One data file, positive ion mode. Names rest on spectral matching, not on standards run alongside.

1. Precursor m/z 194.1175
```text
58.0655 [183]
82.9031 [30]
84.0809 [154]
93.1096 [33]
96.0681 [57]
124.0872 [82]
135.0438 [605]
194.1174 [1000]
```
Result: Likely formula C11H15NO2 ([M+H]+, ion C11H16NO2+). (p = 0.95). It comes off at 14 s.
Fragment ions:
- 194.1174 C11H16NO2+ precursor
- 135.0438 C8H7O2+ (loss of C3H9N)
- 84.0809 C5H10N+
- 58.0655 C3H8N+
Candidates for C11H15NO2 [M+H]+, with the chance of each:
- 10% 1,3-Benzodioxolylbutanamine, CCC(N)Cc1ccc2c(c1)OCO2
- 4% CNC(C)Cc1cccc(C(=O)O)c1 (in silico)
- 4% 3-[[ethyl(methyl)amino]methyl]benzoic acid, CCN(C)Cc1cccc(C(=O)O)c1
- 82% not listed

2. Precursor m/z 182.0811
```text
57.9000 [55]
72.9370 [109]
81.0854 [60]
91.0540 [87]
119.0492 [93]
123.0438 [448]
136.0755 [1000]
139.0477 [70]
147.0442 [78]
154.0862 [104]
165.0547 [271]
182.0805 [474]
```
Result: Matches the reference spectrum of Tyrosine. Formula C9H11NO3, ion [M+H]+, structure NC(Cc1ccc(O)cc1)C(=O)O. It comes off at 32 s.
Fragment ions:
- 182.0805 C9H12NO3+ precursor
- 165.0547 C9H9O3+ (loss of NH3)
- 147.0442 C9H7O2+ (loss of H2O + NH3)
- 136.0755 C8H10NO+ (loss of CH2O2)
- 123.0438 C7H7O2+ (loss of C2H5NO)
- 119.0492 C8H7O+ (loss of CH5NO2)
- 91.0540 C7H7+ (loss of C2H5NO3)

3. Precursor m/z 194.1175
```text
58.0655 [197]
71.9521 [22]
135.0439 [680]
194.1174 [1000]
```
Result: Composition C11H16NO2+; not identified further. (p = 0.99). It comes off at 36 s.
Fragment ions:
- 194.1174 C11H16NO2+ precursor
- 135.0439 C8H7O2+ (loss of C3H9N)
- 58.0655 C3H8N+
Candidates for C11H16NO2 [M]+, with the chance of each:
- 16% (4-carboxyphenyl)methyl-trimethylazanium, C[N+](C)(C)Cc1ccc(C(=O)O)cc1
- 84% not listed

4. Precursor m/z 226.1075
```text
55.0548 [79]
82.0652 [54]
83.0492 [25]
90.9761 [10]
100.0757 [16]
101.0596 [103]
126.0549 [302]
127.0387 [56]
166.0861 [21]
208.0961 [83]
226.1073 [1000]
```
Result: Likely formula C11H15NO4 ([M+H]+, ion C11H16NO4+). (p = 0.95). It comes off at 44 s.
Fragment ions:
- 226.1073 C11H16NO4+ precursor
- 208.0961 C11H14NO3+ (loss of H2O)
- 166.0861 C9H12NO2+ (loss of C2H4O2)
- 127.0387 C6H7O3+ (loss of C5H9NO)
- 126.0549 C6H8NO2+
- 101.0596 C5H9O2+
- 100.0757 C5H10NO+
- 83.0492 C5H7O+
- 82.0652 C5H8N+
- 55.0548 C4H7+
Candidates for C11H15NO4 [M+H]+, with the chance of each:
- 17% 5-(3-hydroxy-2-methyl-4-oxo-1-pyridinyl)pentanoic acid, Cc1c(O)c(=O)ccn1CCCCC(=O)O
- 6% Cc1cc(O)cc(=O)n1CCCCC(=O)O (in silico)
- 77% not listed

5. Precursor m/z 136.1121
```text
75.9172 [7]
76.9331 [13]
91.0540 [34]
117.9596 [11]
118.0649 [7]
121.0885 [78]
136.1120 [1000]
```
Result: Composition C9H14N+; not identified further. (p = 0.99). It comes off at 48 s.
Fragment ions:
- 136.1120 C9H14N+ precursor
- 121.0885 C8H11N+•
- 91.0540 C7H7+ (loss of C2H7N)

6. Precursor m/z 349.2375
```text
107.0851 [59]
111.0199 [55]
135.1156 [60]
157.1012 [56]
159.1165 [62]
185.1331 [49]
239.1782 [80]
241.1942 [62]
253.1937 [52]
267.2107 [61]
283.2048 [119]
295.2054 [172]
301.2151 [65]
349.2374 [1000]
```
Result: Composition C21H33O4+; not identified further. (p = 1.00). It comes off at 196 s.
Fragment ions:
- 349.2374 C21H33O4+ precursor
- 301.2151 C20H29O2+ (loss of CH4O2)
- 295.2054 C21H27O+ (loss of 3 H2O)
- 283.2048 C20H27O+ (loss of CH6O3)
- 267.2107 C20H27+ (loss of CH6O4)
- 241.1942 C18H25+
- 185.1331 C14H17+
- 159.1165 C12H15+
- 157.1012 C12H13+
- 107.0851 C8H11+
Candidates, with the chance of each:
- 44% Alfadolone, CC12CC(=O)C3C(CCC4CC(O)CCC43C)C1CCC2C(=O)CO as [M+H]+
- 13% CC12CCC(O)CC1CCC1C2C(O)CC2(C)C1CCC2(O)C(=O)CO as [M+H-H2O]+
- 8% CC12CCCCC1CCC1C2C2CC3(C(O)O2)C(C(=O)CO)CCC13 as [M+H]+
- 7% CC12CCC(=O)CC1CCC1C2CCC23COC(O)(CO)C2CCC13 as [M+H]+
- 6% 17alpha,21-Dihydroxypregnenolone, CC12CCC(O)CC1=CCC1C2CCC2(C)C1CCC2(O)C(=O)CO as [M+H]+
- 22% not listed

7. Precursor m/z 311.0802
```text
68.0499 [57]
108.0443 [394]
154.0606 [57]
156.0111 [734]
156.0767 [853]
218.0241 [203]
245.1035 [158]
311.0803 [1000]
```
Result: Sulfadimethoxine, C12H14N4O4S, [M+H]+, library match (level 2). SMILES COc1cc(NS(=O)(=O)c2ccc(N)cc2)nc(OC)n1. It comes off at 227 s.
Fragment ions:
- 311.0803 C12H15N4O4S+ precursor
- 245.1035 C12H13N4O2+ (loss of H2O2S)
- 156.0767 C6H10N3O2+ (*Nc1cc(OC)nc(OC)n1)
- 156.0111 C6H6NO2S+ (*S(=O)(=O)c1ccc(N)cc1)
- 108.0443 C6H6NO+

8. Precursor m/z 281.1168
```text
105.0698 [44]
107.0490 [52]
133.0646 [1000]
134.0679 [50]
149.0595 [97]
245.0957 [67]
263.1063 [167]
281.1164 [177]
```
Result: Composition C18H17O3+; not identified further. (p = 0.98). It comes off at 254 s.
Fragment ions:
- 281.1164 C18H17O3+ precursor
- 263.1063 C18H15O2+ (loss of H2O)
- 245.0957 C18H13O+ (loss of 2 H2O)
- 149.0595 C9H9O2+
- 133.0646 C9H9O+
- 107.0490 C7H7O+
- 105.0698 C8H9+
Candidates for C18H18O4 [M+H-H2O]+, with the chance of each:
- 30% Enterolactone, O=C1OCC(Cc2cccc(O)c2)C1Cc1cccc(O)c1
- 70% not listed

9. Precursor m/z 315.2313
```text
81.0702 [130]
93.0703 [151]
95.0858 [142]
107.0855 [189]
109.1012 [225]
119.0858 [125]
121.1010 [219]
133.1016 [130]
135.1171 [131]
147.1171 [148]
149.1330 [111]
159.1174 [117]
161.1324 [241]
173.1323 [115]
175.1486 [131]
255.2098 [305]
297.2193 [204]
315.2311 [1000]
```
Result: Composition C21H31O2+; not identified further. (p = 1.00). It comes off at 255 s.
Fragment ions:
- 315.2311 C21H31O2+ precursor
- 255.2098 C19H27+ (loss of C2H4O2)
- 175.1486 C13H19+
- 173.1323 C13H17+
- 161.1324 C12H17+
- 159.1174 C12H15+
- 149.1330 C11H17+
- 147.1171 C11H15+
- 135.1171 C10H15+
- 133.1016 C10H13+
- 121.1010 C9H13+
- 119.0858 C9H11+
- 109.1012 C8H13+
- 107.0855 C8H11+
- 95.0858 C7H11+
- 93.0703 C7H9+
- 81.0702 C6H9+

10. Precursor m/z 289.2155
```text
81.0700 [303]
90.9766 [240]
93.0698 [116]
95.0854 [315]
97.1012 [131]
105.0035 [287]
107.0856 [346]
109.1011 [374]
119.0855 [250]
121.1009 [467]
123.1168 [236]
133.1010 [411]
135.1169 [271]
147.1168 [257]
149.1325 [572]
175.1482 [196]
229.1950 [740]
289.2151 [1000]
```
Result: Composition C19H29O2+; not identified further. (p = 1.00). It comes off at 256 s.
Fragment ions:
- 289.2151 C19H29O2+ precursor
- 229.1950 C17H25+ (loss of C2H4O2)
- 175.1482 C13H19+
- 149.1325 C11H17+
- 147.1168 C11H15+
- 135.1169 C10H15+
- 133.1010 C10H13+
- 123.1168 C9H15+
- 121.1009 C9H13+
- 119.0855 C9H11+
- 109.1011 C8H13+
- 107.0856 C8H11+
- 97.1012 C7H13+
- 95.0854 C7H11+
- 93.0698 C7H9+
- 81.0700 C6H9+

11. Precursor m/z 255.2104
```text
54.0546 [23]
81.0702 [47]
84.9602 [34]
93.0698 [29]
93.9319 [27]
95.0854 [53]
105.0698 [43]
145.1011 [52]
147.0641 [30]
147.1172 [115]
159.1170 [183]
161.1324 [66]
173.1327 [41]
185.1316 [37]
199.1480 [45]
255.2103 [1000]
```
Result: Composition C19H27+; not identified further. (p = 1.00). It comes off at 270 s.
Fragment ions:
- 255.2103 C19H27+ precursor
- 199.1480 C15H19+ (loss of C4H8)
- 185.1316 C14H17+ (loss of C5H10)
- 173.1327 C13H17+ (loss of C6H10)
- 161.1324 C12H17+ (loss of C7H10)
- 159.1170 C12H15+ (loss of C7H12)
- 147.1172 C11H15+
- 145.1011 C11H13+
- 105.0698 C8H9+
- 95.0854 C7H11+
- 93.0698 C7H9+
- 81.0702 C6H9+

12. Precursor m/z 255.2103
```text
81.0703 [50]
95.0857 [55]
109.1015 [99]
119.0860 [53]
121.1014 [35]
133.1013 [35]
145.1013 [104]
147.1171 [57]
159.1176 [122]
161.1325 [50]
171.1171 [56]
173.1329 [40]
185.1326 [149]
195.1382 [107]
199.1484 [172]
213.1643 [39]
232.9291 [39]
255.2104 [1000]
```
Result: Composition C19H27+; not identified further. (p = 0.96). It comes off at 289 s.
Fragment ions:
- 255.2104 C19H27+ precursor
- 213.1643 C16H21+ (loss of C3H6)
- 199.1484 C15H19+ (loss of C4H8)
- 185.1326 C14H17+ (loss of C5H10)
- 173.1329 C13H17+ (loss of C6H10)
- 171.1171 C13H15+ (loss of C6H12)
- 161.1325 C12H17+ (loss of C7H10)
- 159.1176 C12H15+ (loss of C7H12)
- 147.1171 C11H15+
- 145.1013 C11H13+
- 133.1013 C10H13+
- 121.1014 C9H13+
- 119.0860 C9H11+
- 109.1015 C8H13+
- 95.0857 C7H11+
- 81.0703 C6H9+

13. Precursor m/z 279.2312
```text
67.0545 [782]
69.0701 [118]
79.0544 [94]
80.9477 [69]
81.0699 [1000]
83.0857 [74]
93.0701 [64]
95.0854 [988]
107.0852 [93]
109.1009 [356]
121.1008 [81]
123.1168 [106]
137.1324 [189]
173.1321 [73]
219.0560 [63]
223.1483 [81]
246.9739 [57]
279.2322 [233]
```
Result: Composition C18H31O2+; not identified further. Likely class: Fatty Acyls. (p = 1.00). It comes off at 290 s.
Fragment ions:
- 279.2322 C18H31O2+ precursor
- 137.1324 C10H17+
- 123.1168 C9H15+
- 121.1008 C9H13+
- 109.1009 C8H13+
- 107.0852 C8H11+
- 95.0854 C7H11+
- 93.0701 C7H9+
- 83.0857 C6H11+
- 81.0699 C6H9+
- 79.0544 C6H7+
- 69.0701 C5H9+
- 67.0545 C5H7+

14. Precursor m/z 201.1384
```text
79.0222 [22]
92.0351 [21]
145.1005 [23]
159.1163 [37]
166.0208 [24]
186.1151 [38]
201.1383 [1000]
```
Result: Likely formula C13H16N2 ([M+H]+, ion C13H17N2+). (p = 0.95). It comes off at 297 s.
Fragment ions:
- 201.1383 C13H17N2+ precursor
- 186.1151 C12H14N2+•
- 159.1163 C12H15+ (loss of CH2N2)
- 145.1005 C11H13+ (loss of C2H4N2)

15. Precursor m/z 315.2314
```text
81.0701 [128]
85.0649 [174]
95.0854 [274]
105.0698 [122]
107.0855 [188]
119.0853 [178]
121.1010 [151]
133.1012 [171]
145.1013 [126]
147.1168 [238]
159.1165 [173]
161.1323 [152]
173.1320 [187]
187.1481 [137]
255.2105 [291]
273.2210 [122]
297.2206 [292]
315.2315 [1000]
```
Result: Composition C21H31O2+; not identified further. Likely class: Steroids and steroid derivatives. (p = 1.00). It comes off at 301 s.
Fragment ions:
- 315.2315 C21H31O2+ precursor
- 297.2206 C21H29O+ (loss of H2O)
- 273.2210 C19H29O+ (loss of C2H2O)
- 255.2105 C19H27+ (loss of C2H4O2)
- 187.1481 C14H19+
- 173.1320 C13H17+
- 161.1323 C12H17+
- 159.1165 C12H15+
- 147.1168 C11H15+
- 145.1013 C11H13+
- 133.1012 C10H13+
- 121.1010 C9H13+
- 119.0853 C9H11+
- 107.0855 C8H11+
- 105.0698 C8H9+
- 95.0854 C7H11+
- 85.0649 C5H9O+
- 81.0701 C6H9+

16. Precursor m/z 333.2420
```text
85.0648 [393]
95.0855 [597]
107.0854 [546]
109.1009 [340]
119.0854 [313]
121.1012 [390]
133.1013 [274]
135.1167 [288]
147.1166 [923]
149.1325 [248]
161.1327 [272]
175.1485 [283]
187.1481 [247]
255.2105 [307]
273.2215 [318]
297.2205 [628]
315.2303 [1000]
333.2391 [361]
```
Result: Likely formula C21H32O3 ([M+H]+, ion C21H33O3+). (p = 0.86). It comes off at 302 s.
Fragment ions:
- 333.2391 C21H33O3+ precursor
- 315.2303 C21H31O2+ (loss of H2O)
- 297.2205 C21H29O+ (loss of 2 H2O)
- 273.2215 C19H29O+ (loss of C2H4O2)
- 255.2105 C19H27+ (loss of C2H6O3)
- 187.1481 C14H19+
- 175.1485 C13H19+
- 161.1327 C12H17+
- 149.1325 C11H17+
- 147.1166 C11H15+
- 135.1167 C10H15+
- 133.1013 C10H13+
- 121.1012 C9H13+
- 119.0854 C9H11+
- 109.1009 C8H13+
- 107.0854 C8H11+
- 95.0855 C7H11+
- 85.0648 C5H9O+
Candidates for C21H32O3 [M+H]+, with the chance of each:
- 24% Alfaxalone, CC(=O)C1CCC2C3CCC4CC(O)CCC4(C)C3C(=O)CC12C
- 6% CC(=O)C1CCC2C3CCC4CCC(O)CC4(C)C3C(=O)CC12C
- 5% CC(=O)C1CCC2C3CCC4CCCC(O)C4(C)C3C(=O)CC12C
- 5% CC(=O)C1CCC2C3CCC4CC(O)C(=O)CC4(C)C3CCC12C
- 3% CC(=O)C1CCC2(C)C(CCC3C4CCC(=O)OC4(C)CCC32)C1 (in silico)
- 57% not listed

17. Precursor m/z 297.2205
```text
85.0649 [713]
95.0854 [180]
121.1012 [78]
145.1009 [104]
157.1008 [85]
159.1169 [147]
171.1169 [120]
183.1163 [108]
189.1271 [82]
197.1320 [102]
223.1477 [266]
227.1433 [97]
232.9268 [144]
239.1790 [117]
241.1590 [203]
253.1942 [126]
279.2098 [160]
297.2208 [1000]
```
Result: Composition C21H29O+; not identified further. (p = 0.96). It comes off at 302 s.
Fragment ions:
- 297.2208 C21H29O+ precursor
- 279.2098 C21H27+ (loss of H2O)
- 253.1942 C19H25+ (loss of C2H4O)
- 241.1590 C17H21O+ (loss of C4H8)
- 239.1790 C18H23+ (loss of C3H6O)
- 227.1433 C16H19O+ (loss of C5H10)
- 223.1477 C17H19+ (loss of C4H10O)
- 197.1320 C15H17+
- 189.1271 C13H17O+
- 183.1163 C14H15+
- 171.1169 C13H15+
- 159.1169 C12H15+
- 157.1008 C12H13+
- 145.1009 C11H13+
- 121.1012 C9H13+
- 95.0854 C7H11+
- 85.0649 C5H9O+

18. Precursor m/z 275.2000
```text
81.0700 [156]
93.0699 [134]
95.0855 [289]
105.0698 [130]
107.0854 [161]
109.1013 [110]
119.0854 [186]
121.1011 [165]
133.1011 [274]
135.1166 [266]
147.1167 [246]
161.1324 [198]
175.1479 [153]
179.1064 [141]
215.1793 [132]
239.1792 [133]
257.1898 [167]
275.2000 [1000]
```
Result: Composition C18H27O2+; not identified further. (p = 1.00). It comes off at 307 s.
Fragment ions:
- 275.2000 C18H27O2+ precursor
- 257.1898 C18H25O+ (loss of H2O)
- 239.1792 C18H23+ (loss of 2 H2O)
- 215.1793 C16H23+ (loss of C2H4O2)
- 179.1064 C11H15O2+ (loss of C7H12)
- 175.1479 C13H19+
- 161.1324 C12H17+
- 147.1167 C11H15+
- 135.1166 C10H15+
- 133.1011 C10H13+
- 121.1011 C9H13+
- 119.0854 C9H11+
- 109.1013 C8H13+
- 107.0854 C8H11+
- 105.0698 C8H9+
- 95.0855 C7H11+
- 93.0699 C7H9+
- 81.0700 C6H9+

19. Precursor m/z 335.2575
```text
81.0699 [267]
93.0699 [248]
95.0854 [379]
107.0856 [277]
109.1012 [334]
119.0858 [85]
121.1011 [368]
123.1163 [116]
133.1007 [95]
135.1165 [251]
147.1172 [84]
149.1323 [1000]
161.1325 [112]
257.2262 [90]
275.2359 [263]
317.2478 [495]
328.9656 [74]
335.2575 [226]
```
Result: Composition C21H35O3+; not identified further. (p = 1.00). It comes off at 317 s.
Fragment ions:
- 335.2575 C21H35O3+ precursor
- 317.2478 C21H33O2+ (loss of H2O)
- 275.2359 C19H31O+ (loss of C2H4O2)
- 257.2262 C19H29+ (loss of C2H6O3)
- 161.1325 C12H17+
- 149.1323 C11H17+
- 147.1172 C11H15+
- 135.1165 C10H15+
- 133.1007 C10H13+
- 123.1163 C9H15+
- 121.1011 C9H13+
- 119.0858 C9H11+
- 109.1012 C8H13+
- 107.0856 C8H11+
- 95.0854 C7H11+
- 93.0699 C7H9+
- 81.0699 C6H9+

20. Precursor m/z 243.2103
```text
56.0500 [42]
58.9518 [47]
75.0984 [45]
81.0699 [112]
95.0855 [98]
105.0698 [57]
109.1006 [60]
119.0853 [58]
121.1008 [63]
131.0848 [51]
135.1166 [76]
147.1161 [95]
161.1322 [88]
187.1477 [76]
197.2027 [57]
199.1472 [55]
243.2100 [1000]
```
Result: Composition C18H27+; not identified further. (p = 0.97). It comes off at 321 s.
Fragment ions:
- 243.2100 C18H27+ precursor
- 199.1472 C15H19+ (loss of C3H8)
- 187.1477 C14H19+ (loss of C4H8)
- 161.1322 C12H17+ (loss of C6H10)
- 147.1161 C11H15+ (loss of C7H12)
- 135.1166 C10H15+
- 131.0848 C10H11+
- 121.1008 C9H13+
- 119.0853 C9H11+
- 109.1006 C8H13+
- 105.0698 C8H9+
- 95.0855 C7H11+
- 81.0699 C6H9+

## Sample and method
Organism: Rattus norvegicus
Instrument: Q Exactive
Study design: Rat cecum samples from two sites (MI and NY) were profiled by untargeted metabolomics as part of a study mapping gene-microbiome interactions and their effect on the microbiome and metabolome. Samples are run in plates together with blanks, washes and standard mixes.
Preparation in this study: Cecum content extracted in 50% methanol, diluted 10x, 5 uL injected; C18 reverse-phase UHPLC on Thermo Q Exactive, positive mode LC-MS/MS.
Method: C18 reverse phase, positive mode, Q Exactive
Material: cecum
Extract: 50% MeOH
Setting: site NY
Study: CMI - SEED - Cecum Metabolomics
MassIVE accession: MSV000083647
